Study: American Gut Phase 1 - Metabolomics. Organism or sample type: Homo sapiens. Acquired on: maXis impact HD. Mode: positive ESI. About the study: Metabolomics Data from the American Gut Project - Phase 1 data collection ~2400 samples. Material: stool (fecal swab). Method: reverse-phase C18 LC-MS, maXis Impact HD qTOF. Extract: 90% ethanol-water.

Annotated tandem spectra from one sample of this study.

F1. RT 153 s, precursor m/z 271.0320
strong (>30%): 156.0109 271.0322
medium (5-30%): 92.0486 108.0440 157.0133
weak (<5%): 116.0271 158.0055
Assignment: Assigned ions: 156.0109 C6H6NO2S+, 116.0271 C3H6N3S+, 108.0440 C6H6NO+, 92.0486 C6H6N+. [M+H]+ of sulfamethizole (C9H10N4O2S2); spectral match. Cc1nnc(NS(=O)(=O)c2ccc(N)cc2)s1. Class: Benzenoids / Benzene and substituted derivatives.

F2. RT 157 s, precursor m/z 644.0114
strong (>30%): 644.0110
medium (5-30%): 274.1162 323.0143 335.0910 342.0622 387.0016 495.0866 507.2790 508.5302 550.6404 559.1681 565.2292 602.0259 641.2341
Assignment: Unknown.

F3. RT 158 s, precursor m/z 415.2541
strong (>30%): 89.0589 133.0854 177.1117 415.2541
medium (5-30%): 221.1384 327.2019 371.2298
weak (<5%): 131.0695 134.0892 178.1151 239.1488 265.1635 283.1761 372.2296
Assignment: Neutral losses: C4H8O2 (C4H8O2) to 327.2019. Level 2: Nonaethylene glycol | C18H38O10 | [M+H]+ | OCCOCCOCCOCCOCCOCCOCCOCCOCCO. Class: Organooxygen compounds.

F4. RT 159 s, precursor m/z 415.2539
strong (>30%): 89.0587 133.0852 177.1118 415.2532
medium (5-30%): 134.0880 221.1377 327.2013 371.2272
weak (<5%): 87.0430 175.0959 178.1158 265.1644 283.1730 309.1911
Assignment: Fragment formulas: 177.1118 C8H17O4+, 133.0852 C6H13O3+, 89.0587 C4H9O2+. Putatively Nonaethylene glycol (C18H38O10, [M+H]+): OCCOCCOCCOCCOCCOCCOCCOCCOCCO. Belongs to Organic oxygen compounds / Organooxygen compounds.

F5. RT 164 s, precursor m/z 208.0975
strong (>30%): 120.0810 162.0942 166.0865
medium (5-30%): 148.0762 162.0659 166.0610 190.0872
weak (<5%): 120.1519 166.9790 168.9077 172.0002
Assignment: Peaks explained: 166.0865 C9H12NO2+, 148.0762 C9H10NO+, 120.0810 C8H10N+. Best structure, with high confidence: N-acetylphenylalanine, CC(=O)NC(Cc1ccccc1)C(=O)O (C11H13NO3, [M+H]+). Likely class: Carboxylic acids and derivatives. (p = 0.91).
Ranked candidates for C11H13NO3 [M+H]+: N-acetylphenylalanine, CC(=O)NC(Cc1ccccc1)C(=O)O: 91%; none of these: 9%

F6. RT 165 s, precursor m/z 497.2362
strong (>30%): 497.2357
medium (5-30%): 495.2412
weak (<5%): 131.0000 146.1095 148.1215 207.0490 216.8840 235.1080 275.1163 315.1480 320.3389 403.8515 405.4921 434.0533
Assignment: No confident match or formula.

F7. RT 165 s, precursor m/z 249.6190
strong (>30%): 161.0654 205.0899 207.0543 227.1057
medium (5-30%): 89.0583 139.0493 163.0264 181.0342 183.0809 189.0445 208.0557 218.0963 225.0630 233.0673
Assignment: Unassigned.

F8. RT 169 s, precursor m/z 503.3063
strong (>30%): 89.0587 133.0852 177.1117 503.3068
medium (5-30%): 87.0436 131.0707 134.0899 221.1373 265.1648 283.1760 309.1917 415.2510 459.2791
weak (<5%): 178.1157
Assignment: Fragments: 265.1648 C12H25O6+, 221.1373 C10H21O5+, 177.1117 C8H17O4+, 133.0852 C6H13O3+, 89.0587 C4H9O2+, 87.0436 C4H7O2+. Level 2: undecaethylene glycol | C22H46O12 | [M+H]+ | OCCOCCOCCOCCOCCOCCOCCOCCOCCOCCOCCO. Compound class: Organic oxygen compounds / Organooxygen compounds.

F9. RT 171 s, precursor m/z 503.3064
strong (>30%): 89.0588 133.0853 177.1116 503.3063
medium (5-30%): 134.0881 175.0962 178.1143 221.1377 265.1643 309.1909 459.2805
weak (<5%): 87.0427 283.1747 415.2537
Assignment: Level 2: undecaethylene glycol | C22H46O12 | [M+H]+ | OCCOCCOCCOCCOCCOCCOCCOCCOCCOCCOCCO. Class: Organooxygen compounds.

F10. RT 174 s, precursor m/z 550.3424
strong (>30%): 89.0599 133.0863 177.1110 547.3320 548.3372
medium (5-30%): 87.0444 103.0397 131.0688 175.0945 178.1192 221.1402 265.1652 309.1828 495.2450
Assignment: Composition C23H52NO13+; not identified further. Likely class: Organooxygen compounds. (p = 0.99)

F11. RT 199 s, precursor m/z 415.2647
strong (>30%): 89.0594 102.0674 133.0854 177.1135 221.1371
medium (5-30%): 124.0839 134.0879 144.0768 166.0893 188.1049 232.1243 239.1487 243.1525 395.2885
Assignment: No annotation.

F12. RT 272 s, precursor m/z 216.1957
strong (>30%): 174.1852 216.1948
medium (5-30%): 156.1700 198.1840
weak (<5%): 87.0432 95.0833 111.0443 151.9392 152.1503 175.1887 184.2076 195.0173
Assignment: Fragment formulas: 198.1840 C12H24NO+, 174.1852 C10H24NO+. Likely formula C12H25NO2 ([M+H]+, ion C12H26NO2+). Likely class: Carboxylic acids and derivatives. (p = 0.97).
Ranked candidates for C12H25NO2 [M+H]+: CCCCCCCCN(CCO)C(C)=O (in silico): 20%; none of these: 80%

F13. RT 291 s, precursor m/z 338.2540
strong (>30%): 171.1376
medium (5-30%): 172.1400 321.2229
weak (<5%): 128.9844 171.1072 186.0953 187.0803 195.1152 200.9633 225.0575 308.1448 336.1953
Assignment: Composition C16H36NO6+; not identified further. Another ion of the same compound would help confirm this. (p = 0.97)

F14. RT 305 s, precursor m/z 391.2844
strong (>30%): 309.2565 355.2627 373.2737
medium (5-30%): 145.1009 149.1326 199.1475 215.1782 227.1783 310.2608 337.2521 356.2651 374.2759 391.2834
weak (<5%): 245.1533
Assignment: Fragment formulas: 373.2737 C24H37O3+, 355.2627 C24H35O2+, 309.2565 C23H33+. C24H38O4, seen as [M+H]+. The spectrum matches 12-Ketolithocholic acid, CC(CCC(=O)O)C1CCC2C3CCC4CC(O)CCC4(C)C3CC(=O)C12C (MSI level 2). Compound class: Steroids and steroid derivatives.

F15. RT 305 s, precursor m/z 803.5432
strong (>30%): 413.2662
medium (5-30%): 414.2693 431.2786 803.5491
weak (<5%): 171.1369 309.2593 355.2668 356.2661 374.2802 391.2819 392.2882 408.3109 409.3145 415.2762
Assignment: Composition C48H76NaO8+; not identified further. Likely class: Steroids and steroid derivatives. (p = 1.00)

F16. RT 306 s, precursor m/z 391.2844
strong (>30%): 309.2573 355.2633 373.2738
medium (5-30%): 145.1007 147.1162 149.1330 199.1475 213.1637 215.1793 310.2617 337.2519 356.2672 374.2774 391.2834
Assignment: Losses: H2O (water) to 373.2738, H4O2 (two waters) to 355.2633. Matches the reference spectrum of 12-Ketolithocholic acid. Formula C24H38O4, ion [M+H]+, structure CC(CCC(=O)O)C1CCC2C3CCC4CC(O)CCC4(C)C3CC(=O)C12C. (Lipids and lipid-like molecules / Steroids and steroid derivatives)

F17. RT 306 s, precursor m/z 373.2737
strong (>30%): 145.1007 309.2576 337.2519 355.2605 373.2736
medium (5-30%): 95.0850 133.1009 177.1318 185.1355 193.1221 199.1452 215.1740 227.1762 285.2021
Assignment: Assigned ions: 355.2605 C24H35O2+, 337.2519 C24H33O+, 309.2576 C23H33+, 145.1007 C11H13+. Composition C24H37O3+; not identified further. Likely class: Steroids and steroid derivatives. (p = 1.00)

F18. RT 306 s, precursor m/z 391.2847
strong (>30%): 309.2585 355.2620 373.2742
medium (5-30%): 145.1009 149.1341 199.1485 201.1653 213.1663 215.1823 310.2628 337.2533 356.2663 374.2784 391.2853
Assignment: Peaks explained: 373.2742 C24H37O3+, 355.2620 C24H35O2+. Neutral formula C24H38O4 ([M+H]+); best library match 12-Ketolithocholic acid, SMILES CC(CCC(=O)O)C1CCC2C3CCC4CC(O)CCC4(C)C3CC(=O)C12C. Class: Lipids and lipid-like molecules / Steroids and steroid derivatives.

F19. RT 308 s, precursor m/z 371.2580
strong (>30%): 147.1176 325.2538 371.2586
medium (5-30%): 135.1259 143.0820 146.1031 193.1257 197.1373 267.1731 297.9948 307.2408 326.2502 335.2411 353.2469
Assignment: Main product ions: 353.2469 C24H33O2+, 325.2538 C23H33O+, 307.2408 C23H31+. Composition C24H35O3+; not identified further. (p = 1.00)

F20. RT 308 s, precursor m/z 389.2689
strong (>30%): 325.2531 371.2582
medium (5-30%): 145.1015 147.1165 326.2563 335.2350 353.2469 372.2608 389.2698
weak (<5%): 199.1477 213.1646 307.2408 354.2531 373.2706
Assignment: Main product ions: 371.2582 C24H35O3+, 353.2469 C24H33O2+, 325.2531 C23H33O+, 147.1165 C11H15+. Composition C24H37O4+; not identified further. Likely class: Steroids and steroid derivatives. (p = 1.00)

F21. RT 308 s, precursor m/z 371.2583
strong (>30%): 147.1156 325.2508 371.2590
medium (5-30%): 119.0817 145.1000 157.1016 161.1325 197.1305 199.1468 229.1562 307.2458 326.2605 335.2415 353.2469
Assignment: Fragments: 325.2508 C23H33O+, 199.1468 C15H19+, 147.1156 C11H15+, 145.1000 C11H13+. Composition C24H35O3+; not identified further. Likely class: Steroids and steroid derivatives. (p = 1.00)

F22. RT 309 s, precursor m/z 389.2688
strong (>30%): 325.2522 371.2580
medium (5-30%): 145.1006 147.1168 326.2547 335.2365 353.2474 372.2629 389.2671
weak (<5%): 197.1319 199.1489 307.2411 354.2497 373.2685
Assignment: Assigned ions: 371.2580 C24H35O3+, 353.2474 C24H33O2+, 325.2522 C23H33O+, 147.1168 C11H15+. Composition C24H37O4+; not identified further. Likely class: Steroids and steroid derivatives. (p = 1.00)

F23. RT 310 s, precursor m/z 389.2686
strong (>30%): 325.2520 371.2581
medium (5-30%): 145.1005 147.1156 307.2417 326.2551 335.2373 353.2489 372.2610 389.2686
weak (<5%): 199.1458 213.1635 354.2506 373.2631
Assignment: Main product ions: 371.2581 C24H35O3+, 325.2520 C23H33O+. Composition C24H37O4+; not identified further. Likely class: Steroids and steroid derivatives. (p = 1.00)

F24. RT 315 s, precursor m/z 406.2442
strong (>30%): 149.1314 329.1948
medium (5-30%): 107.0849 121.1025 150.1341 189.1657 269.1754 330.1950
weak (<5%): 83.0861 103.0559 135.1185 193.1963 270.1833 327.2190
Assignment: Assigned ions: 329.1948 C17H29O6+, 269.1754 C15H25O4+, 149.1314 C11H17+. Likely formula C19H32O8 ([M+NH4]+, ion C19H36NO8+). Likely class: Carboxylic acids and derivatives. (p = 0.96)

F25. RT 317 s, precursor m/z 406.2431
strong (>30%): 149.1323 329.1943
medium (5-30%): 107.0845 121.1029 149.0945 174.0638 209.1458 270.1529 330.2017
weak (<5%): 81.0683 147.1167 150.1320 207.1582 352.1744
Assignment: Peaks explained: 329.1943 C17H29O6+, 270.1529 C10H24NO7+, 207.1582 C10H23O4+, 149.1323 C11H17+, 147.1167 C11H15+, 107.0845 C8H11+. Likely formula C19H32O8 ([M+NH4]+, ion C19H36NO8+). Likely class: Carboxylic acids and derivatives. (p = 0.93)

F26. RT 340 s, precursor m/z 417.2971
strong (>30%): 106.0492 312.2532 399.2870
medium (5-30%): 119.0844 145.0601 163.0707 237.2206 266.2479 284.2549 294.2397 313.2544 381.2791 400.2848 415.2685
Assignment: Peaks explained: 312.2532 C18H34NO3+, 106.0492 C3H8NO3+. Likely formula C21H40N2O6 ([M+H]+, ion C21H41N2O6+). Likely class: Carboxylic acids and derivatives. (p = 0.97).
Ranked candidates for C21H40N2O6 [M+H]+: CCCCCCCCCCCCCC(O)CC(=O)NCC(=O)NC(CO)C(=O)O (in silico): 20%; CC(C)CCCCCCCCCCC(O)CC(=O)NCC(=O)NC(CO)C(=O)O (in silico): 4%; none of these: 76%

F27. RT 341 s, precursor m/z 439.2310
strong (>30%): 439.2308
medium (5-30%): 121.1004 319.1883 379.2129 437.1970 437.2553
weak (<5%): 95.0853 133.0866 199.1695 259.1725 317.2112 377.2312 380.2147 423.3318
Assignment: Fragment formulas: 379.2129 C21H31O6+, 317.2112 C20H29O3+, 121.1004 C9H13+. Likely formula C21H36O8 ([M+Na]+, ion C21H36NaO8+). Likely class: Carboxylic acids and derivatives. (p = 0.94)

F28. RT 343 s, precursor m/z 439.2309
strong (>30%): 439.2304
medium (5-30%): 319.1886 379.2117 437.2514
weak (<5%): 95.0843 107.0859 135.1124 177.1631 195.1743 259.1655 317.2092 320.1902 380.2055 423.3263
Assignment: Fragments: 379.2117 C21H31O6+, 177.1631 C13H21+, 107.0859 C8H11+. Likely formula C21H36O8 ([M+Na]+, ion C21H36NaO8+). Likely class: Carboxylic acids and derivatives. (p = 0.95)

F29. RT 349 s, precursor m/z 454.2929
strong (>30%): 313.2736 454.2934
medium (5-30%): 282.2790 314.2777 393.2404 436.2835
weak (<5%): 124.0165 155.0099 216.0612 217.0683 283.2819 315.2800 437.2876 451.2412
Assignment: Fragments: 436.2835 C21H43NO6P+, 393.2404 C19H38O6P+, 313.2736 C19H37O3+. Fragments are those of a lysophosphatidylethanolamine. Mass fits LPE 16:0, C21H44NO7P, as [M+H]+.

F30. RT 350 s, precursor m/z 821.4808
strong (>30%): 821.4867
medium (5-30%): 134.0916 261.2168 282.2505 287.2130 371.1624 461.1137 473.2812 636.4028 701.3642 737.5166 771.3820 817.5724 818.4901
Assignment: No annotation.
